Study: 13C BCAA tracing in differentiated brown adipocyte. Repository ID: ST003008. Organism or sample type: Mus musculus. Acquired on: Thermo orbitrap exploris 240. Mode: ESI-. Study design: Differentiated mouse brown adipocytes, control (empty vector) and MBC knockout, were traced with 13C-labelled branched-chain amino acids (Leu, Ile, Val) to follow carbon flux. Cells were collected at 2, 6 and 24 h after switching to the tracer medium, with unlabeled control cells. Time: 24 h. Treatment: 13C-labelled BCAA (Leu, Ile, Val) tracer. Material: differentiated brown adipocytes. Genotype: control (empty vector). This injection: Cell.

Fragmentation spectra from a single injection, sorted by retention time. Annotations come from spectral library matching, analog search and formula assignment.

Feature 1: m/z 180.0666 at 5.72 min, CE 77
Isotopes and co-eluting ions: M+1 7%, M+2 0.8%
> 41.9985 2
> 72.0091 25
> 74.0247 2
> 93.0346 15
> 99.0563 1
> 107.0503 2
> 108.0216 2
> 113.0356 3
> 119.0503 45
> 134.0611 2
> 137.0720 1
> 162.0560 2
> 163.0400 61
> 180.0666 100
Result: Putatively Tyrosine (C9H11NO3, [M-H]-): C(c1ccc(O)cc1)C(N)C(=O)O The isomer 3-Hydroxyphenylalanine (NC(Cc1cccc(O)c1)C(=O)O) fits about as well.
Peak formulas, by exact mass: 72.0091 = C2H2NO2-; 74.0247 = C2H4NO2-; 93.0346 = C6H5O-; 107.0503 = C7H7O-; 119.0503 = C8H7O-; 134.0611 = C8H8NO-; 162.0560 = C9H8NO2-; 163.0400 = C9H7O3-; 180.0666 = C9H10NO3- precursor

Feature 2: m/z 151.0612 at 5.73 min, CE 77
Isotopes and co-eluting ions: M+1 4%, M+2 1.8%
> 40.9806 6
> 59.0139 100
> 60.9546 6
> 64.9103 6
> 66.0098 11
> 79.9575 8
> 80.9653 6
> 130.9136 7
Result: The ion is C5H11O5-.
Peak formulas, by exact mass: 59.0139 = C2H3O2-

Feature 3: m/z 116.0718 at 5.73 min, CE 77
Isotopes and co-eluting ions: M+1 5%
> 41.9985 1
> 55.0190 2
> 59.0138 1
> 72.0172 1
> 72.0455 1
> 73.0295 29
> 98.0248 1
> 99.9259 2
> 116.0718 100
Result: Likely formula C5H11NO2 ([M-H]-, ion C5H10NO2-).
Possible structures for C5H11NO2 [M-H]- (probability): VALINE, CC(C)C(N)C(=O)O: 10%; something else: 90%
Peak formulas, by exact mass: 55.0190 = C3H3O-; 73.0295 = C3H5O2-; 116.0718 = C5H10NO2- precursor

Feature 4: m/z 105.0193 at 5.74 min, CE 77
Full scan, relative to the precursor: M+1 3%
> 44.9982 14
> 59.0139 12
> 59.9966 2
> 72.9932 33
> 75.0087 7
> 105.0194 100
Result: The ion is C3H5O4-. Class: Organooxygen compounds.
Peak formulas, by exact mass: 44.9982 = CHO2-; 59.0139 = C2H3O2-; 72.9932 = C2HO3-; 75.0087 = C2H3O3-; 105.0194 = C3H5O4- precursor

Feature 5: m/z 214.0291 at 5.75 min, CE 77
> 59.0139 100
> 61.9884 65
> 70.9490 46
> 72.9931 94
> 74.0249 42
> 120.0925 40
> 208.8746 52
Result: No annotation.

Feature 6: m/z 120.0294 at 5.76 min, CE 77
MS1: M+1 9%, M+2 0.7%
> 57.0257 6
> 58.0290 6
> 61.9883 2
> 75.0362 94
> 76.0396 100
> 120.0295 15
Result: Unassigned.

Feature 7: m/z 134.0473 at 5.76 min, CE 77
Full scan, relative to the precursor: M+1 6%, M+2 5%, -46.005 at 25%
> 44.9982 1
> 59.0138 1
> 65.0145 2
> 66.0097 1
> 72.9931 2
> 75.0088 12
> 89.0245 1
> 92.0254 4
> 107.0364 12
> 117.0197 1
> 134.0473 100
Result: The ion is C5H4N5-.
Peak formulas, by exact mass: 65.0145 = C3HN2-; 92.0254 = C4H2N3-; 107.0364 = C4H3N4-; 134.0473 = C5H4N5- precursor

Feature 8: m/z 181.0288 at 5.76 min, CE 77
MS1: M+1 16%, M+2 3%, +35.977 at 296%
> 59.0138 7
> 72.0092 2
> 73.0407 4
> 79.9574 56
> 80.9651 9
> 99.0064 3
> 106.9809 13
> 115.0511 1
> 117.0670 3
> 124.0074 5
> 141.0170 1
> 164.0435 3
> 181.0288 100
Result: No annotation.

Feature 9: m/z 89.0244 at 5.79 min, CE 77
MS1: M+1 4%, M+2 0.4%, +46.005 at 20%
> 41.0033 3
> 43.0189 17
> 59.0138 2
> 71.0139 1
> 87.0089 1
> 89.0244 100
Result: The ion is C3H5O3-.
Peak formulas, by exact mass: 41.0033 = C2HO-; 43.0189 = C2H3O-; 59.0138 = C2H3O2-; 71.0139 = C3H3O2-; 89.0244 = C3H5O3- precursor

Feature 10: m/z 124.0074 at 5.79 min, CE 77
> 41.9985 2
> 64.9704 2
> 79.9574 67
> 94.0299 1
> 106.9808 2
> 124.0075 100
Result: Taurine, NCCS(=O)(=O)O; C2H7NO3S, [M-H]-. No standard was run.
Possible structures for C2H7NO3S [M-H]- (probability): Taurine, NCCS(=O)(=O)O: 96%; something else: 4%

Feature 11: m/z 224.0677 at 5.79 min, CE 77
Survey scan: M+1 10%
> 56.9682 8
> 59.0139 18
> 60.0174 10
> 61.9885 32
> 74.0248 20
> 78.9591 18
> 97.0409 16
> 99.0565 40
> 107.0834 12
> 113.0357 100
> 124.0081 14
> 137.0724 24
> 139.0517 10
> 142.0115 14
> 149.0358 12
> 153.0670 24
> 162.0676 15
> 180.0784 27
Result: The ion is C9H10N3O4-.
Peak formulas, by exact mass: 59.0139 = C2H3O2-; 74.0248 = C2H4NO2-; 97.0409 = C4H5N2O-; 99.0565 = C4H7N2O-; 113.0357 = C4H5N2O2-; 137.0724 = C7H9N2O-; 139.0517 = C6H7N2O2-; 149.0358 = C7H5N2O2-; 153.0670 = C7H9N2O2-; 162.0676 = C8H8N3O-; 180.0784 = C8H10N3O2-

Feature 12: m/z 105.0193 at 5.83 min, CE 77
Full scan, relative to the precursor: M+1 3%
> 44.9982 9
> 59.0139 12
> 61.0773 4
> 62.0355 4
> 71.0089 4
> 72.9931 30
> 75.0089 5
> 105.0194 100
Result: The ion is C3H5O4-.
Peak formulas, by exact mass: 44.9982 = CHO2-; 59.0139 = C2H3O2-; 72.9931 = C2HO3-; 75.0089 = C2H3O3-; 105.0194 = C3H5O4- precursor

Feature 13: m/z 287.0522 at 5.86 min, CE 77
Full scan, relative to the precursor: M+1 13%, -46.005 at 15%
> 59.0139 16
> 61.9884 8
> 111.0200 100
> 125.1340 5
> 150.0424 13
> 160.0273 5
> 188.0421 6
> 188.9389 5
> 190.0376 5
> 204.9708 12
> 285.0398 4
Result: The ion is C10H11N2O8-.
Peak formulas, by exact mass: 59.0139 = C2H3O2-; 111.0200 = C4H3N2O2-

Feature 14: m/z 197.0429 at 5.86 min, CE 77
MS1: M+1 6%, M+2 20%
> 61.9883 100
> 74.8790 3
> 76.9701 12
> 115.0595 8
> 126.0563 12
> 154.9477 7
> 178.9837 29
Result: Unknown.

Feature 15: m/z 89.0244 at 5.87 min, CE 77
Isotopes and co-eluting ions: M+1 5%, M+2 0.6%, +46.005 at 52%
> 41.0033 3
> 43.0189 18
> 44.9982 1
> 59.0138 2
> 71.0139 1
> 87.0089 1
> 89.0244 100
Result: The ion is C3H5O3-.
Peak formulas, by exact mass: 41.0033 = C2HO-; 43.0189 = C2H3O-; 59.0138 = C2H3O2-; 71.0139 = C3H3O2-; 89.0244 = C3H5O3- precursor

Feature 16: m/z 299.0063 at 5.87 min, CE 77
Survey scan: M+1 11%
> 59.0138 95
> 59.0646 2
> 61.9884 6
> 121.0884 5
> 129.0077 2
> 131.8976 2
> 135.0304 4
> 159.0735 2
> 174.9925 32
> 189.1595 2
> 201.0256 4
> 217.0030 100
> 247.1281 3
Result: No annotation.

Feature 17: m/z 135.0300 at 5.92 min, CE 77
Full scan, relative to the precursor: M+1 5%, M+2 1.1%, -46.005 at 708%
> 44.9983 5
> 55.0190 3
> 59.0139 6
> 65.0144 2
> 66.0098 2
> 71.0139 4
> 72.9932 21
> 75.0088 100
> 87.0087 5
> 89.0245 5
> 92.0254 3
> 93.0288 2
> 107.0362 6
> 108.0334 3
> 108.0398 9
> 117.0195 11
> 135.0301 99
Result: Putatively Threonic acid (C4H8O5, [M-H]-): OC(C(=O)O)C(O)CO.
Peak formulas, by exact mass: 44.9983 = CHO2-; 55.0190 = C3H3O-; 59.0139 = C2H3O2- acetate or sugar cross-ring ion; 71.0139 = C3H3O2-; 72.9932 = C2HO3-; 75.0088 = C2H3O3-; 87.0087 = C3H3O3-; 89.0245 = C3H5O3-; 117.0195 = C4H5O4-; 135.0301 = C4H7O5- precursor

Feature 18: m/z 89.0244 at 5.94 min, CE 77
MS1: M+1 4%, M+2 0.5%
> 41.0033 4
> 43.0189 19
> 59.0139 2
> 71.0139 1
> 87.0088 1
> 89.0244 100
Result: The ion is C3H5O3-.
Peak formulas, by exact mass: 41.0033 = C2HO-; 43.0189 = C2H3O-; 59.0139 = C2H3O2-; 71.0139 = C3H3O2-; 89.0244 = C3H5O3- precursor

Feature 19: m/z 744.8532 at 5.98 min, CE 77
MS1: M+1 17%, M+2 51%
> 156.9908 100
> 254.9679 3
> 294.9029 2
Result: Not annotated.

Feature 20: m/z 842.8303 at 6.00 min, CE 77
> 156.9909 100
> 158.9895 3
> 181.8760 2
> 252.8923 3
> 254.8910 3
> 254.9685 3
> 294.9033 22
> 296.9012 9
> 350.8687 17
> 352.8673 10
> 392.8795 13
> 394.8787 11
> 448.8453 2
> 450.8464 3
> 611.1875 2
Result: Not annotated.
